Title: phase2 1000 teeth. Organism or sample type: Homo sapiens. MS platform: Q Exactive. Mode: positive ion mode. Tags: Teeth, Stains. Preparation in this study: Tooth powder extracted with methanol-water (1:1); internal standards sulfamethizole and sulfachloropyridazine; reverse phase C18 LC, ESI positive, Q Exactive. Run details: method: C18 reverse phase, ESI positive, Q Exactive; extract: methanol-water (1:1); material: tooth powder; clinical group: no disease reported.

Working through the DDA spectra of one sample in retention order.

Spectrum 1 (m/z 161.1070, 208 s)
106.065 59 "C7H8N+ (C3H5N lost)" / 107.073 947 "C7H9N+•" / 120.081 999 "C8H10N+ (C2H3N lost)" / 161.107 886 "precursor"
The ion is C10H13N2+. Class: Organonitrogen compounds.

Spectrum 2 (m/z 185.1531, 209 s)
79.054 78 "C6H7+" / 81.070 272 "C6H9+" / 83.086 162 "C6H11+" / 84.960 502 / 85.065 260 "C5H9O+" / 93.070 350 "C7H9+ (C4H12O2 lost)" / 95.085 100 "C7H11+ (C4H10O2 lost)" / 97.101 99 "C7H13+ (C4H8O2 lost)" / 102.970 134 / 107.085 357 "C8H11+ (C3H10O2 lost)" / 109.101 999 "C8H13+ (C3H8O2 lost)" / 121.101 227 "C9H13+ (C2H8O2 lost)" / 123.117 132 "C9H15+ (C2H6O2 lost)" / 143.997 106 / 149.132 465 "C11H17+ (2 H2O lost)" / 162.007 187 / 167.143 80 "C11H19O+ (H2O lost)" / 185.153 730 "precursor"
C11H21O2+; most likely C11H20O2 as [M+H]+. No structure assigned.

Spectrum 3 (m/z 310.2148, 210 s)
91.054 47 "C7H7+" / 105.033 314 "C7H5O+" / 105.070 52 "C8H9+" / 117.070 30 "C9H9+" / 159.117 41 "C12H15+" / 195.117 45 "C15H15+" / 219.117 99 / 223.112 119 "C16H15O+ (*C(C(=O)CC)(c1ccccc1)c1ccccc1)" / 247.148 51 "C19H19+ (C2H9NO lost)" / 265.158 999 "C19H21O+ (C2H7N lost)" / 310.216 187 "precursor"
[M+H]+ of Methadone (C21H27NO); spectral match. CCC(=O)C(CC(C)N(C)C)(c1ccccc1)c1ccccc1. (Benzene and substituted derivatives)

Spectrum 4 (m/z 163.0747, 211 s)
81.070 52 "C6H9+ (C4H2O2 lost)" / 93.070 42 "C7H9+ (C3H2O2 lost)" / 105.033 999 "C7H5O+ (C3H6O lost)" / 107.049 91 "C7H7O+ (C3H4O lost)" / 107.085 134 "C8H11+ (C2O2 lost)" / 121.101 76 / 135.080 62 "C9H11O+ (CO lost)" / 135.116 36 / 139.982 79 / 140.030 39 / 163.075 325 "precursor"
The ion is C10H11O2+.

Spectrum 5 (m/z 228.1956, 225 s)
81.070 415 "C6H9+" / 83.086 368 "C6H11+" / 93.070 122 "C7H9+" / 95.085 999 "C7H11+" / 97.065 78 "C6H9O+" / 97.101 265 "C7H13+" / 109.101 645 "C8H13+" / 111.080 100 "C7H11O+" / 119.085 186 "C9H11+" / 123.117 87 "C9H15+" / 133.101 225 "C10H13+ (C3H13NO2 lost)" / 137.096 78 / 147.117 131 "C11H15+ (C2H11NO2 lost)" / 149.132 73 "C11H17+ (C2H9NO2 lost)" / 151.148 106 "C11H19+ (C2H7NO2 lost)" / 175.148 618 "C13H19+ (2 H2O + NH3 lost)" / 193.158 243 "C13H21O+ (H2O + NH3 lost)" / 228.196 95 "precursor"
The ion is C13H26NO2+. Class: Fatty Acyls.

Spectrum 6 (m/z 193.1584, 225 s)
79.054 72 "C6H7+" / 81.070 251 "C6H9+" / 91.054 104 "C7H7+" / 93.070 196 "C7H9+" / 95.085 382 "C7H11+ (C6H10O lost)" / 97.065 72 "C6H9O+ (C7H12 lost)" / 105.070 130 "C8H9+ (C5H12O lost)" / 107.085 165 "C8H11+ (C5H10O lost)" / 109.101 220 "C8H13+ (C5H8O lost)" / 111.080 62 "C7H11O+ (C6H10 lost)" / 119.085 281 "C9H11+ (C4H10O lost)" / 121.101 101 "C9H13+ (C4H8O lost)" / 133.101 321 "C10H13+ (C3H8O lost)" / 135.117 133 "C10H15+ (C3H6O lost)" / 147.117 175 "C11H15+ (C2H6O lost)" / 149.133 157 "C11H17+ (C2H4O lost)" / 175.148 888 "C13H19+ (H2O lost)" / 193.158 999 "precursor"
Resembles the [M+H-2H2O]+ spectrum of 12-Hydroxy lauric acid (O=C(O)CCCCCCCCCCCO, m/z 181.1587); the precursor differs by +C. Ion formula C13H21O+. The link is tentative. May be an in-source fragment of 5.

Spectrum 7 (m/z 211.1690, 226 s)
81.070 457 "C6H9+" / 83.086 380 "C6H11+" / 91.054 145 "C7H7+" / 93.070 239 "C7H9+" / 95.085 999 "C7H11+" / 97.065 174 "C6H9O+" / 97.101 295 "C7H13+" / 105.070 161 "C8H9+" / 107.086 170 "C8H11+" / 109.101 588 "C8H13+" / 119.085 353 / 133.101 379 "C10H13+ (C3H10O2 lost)" / 147.117 191 "C11H15+ (C2H8O2 lost)" / 149.132 139 "C11H17+ (C2H6O2 lost)" / 151.148 163 "C11H19+ (C2H4O2 lost)" / 175.148 878 "C13H19+ (2 H2O lost)" / 193.159 399 "C13H21O+ (H2O lost)" / 211.169 212 "precursor"
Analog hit: 3-hydroxylauric acid | CCCCCCCCCC(O)CC(=O)O | [M+H-H2O]+ | delta +12.0000 | +C. Ion formula C13H23O2+. The link is tentative.

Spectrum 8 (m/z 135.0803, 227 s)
79.054 41 "C6H7+ (C3H4O lost)" / 91.054 104 "C7H7+ (C2H4O lost)" / 105.070 113 "C8H9+ (CH2O lost)" / 107.085 999 "C8H11+ (CO lost)" / 109.065 45 "C7H9O+ (C2H2 lost)" / 135.080 121 "precursor"
The ion is C9H11O+. Class: Benzene and substituted derivatives.

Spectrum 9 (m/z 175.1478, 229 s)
79.054 22 "C6H7+ (C7H12 lost)" / 81.070 135 "C6H9+ (C7H10 lost)" / 88.022 177 / 91.054 154 "C7H7+ (C6H12 lost)" / 92.900 31 / 92.950 54 / 93.070 132 "C7H9+ (C6H10 lost)" / 95.085 112 "C7H11+ (C6H8 lost)" / 105.070 187 "C8H9+ (C5H10 lost)" / 107.085 65 "C8H11+ (C5H8 lost)" / 119.085 322 "C9H11+ (C4H8 lost)" / 121.101 20 "C9H13+ (C4H6 lost)" / 130.032 165 / 133.101 367 "C10H13+ (C3H6 lost)" / 133.927 20 / 147.117 167 "C11H15+ (C2H4 lost)" / 151.938 86 / 175.148 999 "precursor"
The ion is C13H19+. Possibly formed in the source.

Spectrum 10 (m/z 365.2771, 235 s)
126.052 436 "C4H9NNaO2+" / 240.232 260 "C15H30NO+" / 262.214 456 "C15H29NNaO+" / 307.271 587 "C17H36N2NaO+ (C2H2O2 lost)" / 365.277 999 "precursor"
Lauramidopropyl betaine, CCCCCCCCCCCC(=O)NCCC[N+](C)(C)CC(=O)[O-] or a close isomer (C19H38N2O3, [M+Na]+). Class: Carboxylic acids and derivatives.
Chance of each structure for C19H38N2O3 [M+Na]+: Lauramidopropyl betaine, CCCCCCCCCCCC(=O)NCCC[N+](C)(C)CC(=O)[O-]: 0.94 | something else: 0.06

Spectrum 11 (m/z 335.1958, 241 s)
83.086 114 "C6H11+" / 99.055 48 "C4H7N2O+" / 151.050 32 / 155.045 133 "C6H7N2O3+" / 162.056 36 / 169.061 162 "C7H9N2O3+" / 170.060 392 "C11H8NO+" / 180.127 32 / 181.134 117 "C10H17N2O+" / 225.124 168 "C11H17N2O3+" / 253.118 999 "C12H17N2O4+ (C6H10 lost)" / 294.137 32 / 317.208 45
C18H27N2O4+; most likely C18H26N2O4 as [M+H]+. No structure assigned.

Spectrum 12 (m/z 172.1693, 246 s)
86.060 6 / 88.050 10 / 88.076 183 "C4H10NO+ (C6H12 lost)" / 89.940 18 / 95.086 10 "C7H11+ (C3H11NO lost)" / 102.091 103 "C5H12NO+ (C5H10 lost)" / 107.950 26 / 109.101 11 "C8H13+ (C2H9NO lost)" / 116.107 24 "C6H14NO+ (C4H8 lost)" / 125.961 25 / 126.091 11 / 127.050 10 / 130.086 11 / 130.966 55 / 148.977 154 / 154.086 6 / 172.170 999 "precursor"
C10H22NO+; most likely C10H21NO as [M+H]+. No structure assigned.
Chance of each structure for C10H21NO [M+H]+: Decanamide, CCCCCCCCCC(N)=O: 0.12 | N,N-Dimethyloctanamide, CCCCCCCC(=O)N(C)C: 0.07 | something else: 0.81
